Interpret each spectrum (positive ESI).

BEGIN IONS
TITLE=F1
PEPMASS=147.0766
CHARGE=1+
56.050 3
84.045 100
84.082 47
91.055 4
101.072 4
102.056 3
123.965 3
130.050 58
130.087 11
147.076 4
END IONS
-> Putatively Glutamine (C5H10N2O3, [M+H]+): N=C(O)CCC(N)C(=O)O. Compound class: Carboxylic acids and derivatives. RT 0.6 min.
Peak assignments: 56.050: C3H6N+ loss of C2H5NO3; 84.045: C4H6NO+ loss of CH5NO2; 101.072: C4H9N2O+ loss of CH2O2; 102.056: C4H8NO2+ loss of CH3NO; 130.050: C5H8NO3+ loss of NH3; 147.076: precursor

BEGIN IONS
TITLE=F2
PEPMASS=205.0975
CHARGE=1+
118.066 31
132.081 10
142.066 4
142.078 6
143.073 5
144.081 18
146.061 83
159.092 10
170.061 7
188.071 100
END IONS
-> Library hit: Tryptophan; C11H12N2O2; [M+H]+; c12ccccc1[nH]cc2CC(N)C(=O)O. No standard was run, so an isomer is possible. Belongs to Organoheterocyclic compounds > Indoles and derivatives. RT 0.6 min.
Peak assignments: 118.066: C8H8N+ (*c1c[nH]c2ccccc12); 132.081: C9H10N+ (*Cc1c[nH]c2ccccc12); 142.066: C10H8N+ loss of CH5NO2; 144.081: C10H10N+ loss of CH3NO2; 146.061: C9H8NO+ loss of C2H5NO; 159.092: C10H11N2+ tryptophan immonium; 170.061: C11H8NO+ loss of H2O + NH3; 188.071: C11H10NO2+ loss of NH3

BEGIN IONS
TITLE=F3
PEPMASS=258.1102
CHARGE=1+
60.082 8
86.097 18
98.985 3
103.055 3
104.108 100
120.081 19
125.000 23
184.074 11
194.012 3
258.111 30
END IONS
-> Ion formula C8H21NO6P+; adduct and structure open. Class: Glycerophospholipids. Estimated probability 1.00. RT 0.6 min.
Peak assignments: 60.082: C3H10N+; 86.097: C5H12N+; 104.108: C5H14NO+; 120.081: C8H10N+; 125.000: C2H6O4P+; 184.074: C5H15NO4P+ loss of C3H6O2; 258.111: precursor

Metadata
Organism: Mus musculus
Instrument: Q Exactive Plus
Health: influenza
Method: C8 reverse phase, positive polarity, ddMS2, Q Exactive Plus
Latitude and longitude as deposited: 35.19 N, 97.44 W
Treatment: influenza A virus infection
Material: plasma
Extract: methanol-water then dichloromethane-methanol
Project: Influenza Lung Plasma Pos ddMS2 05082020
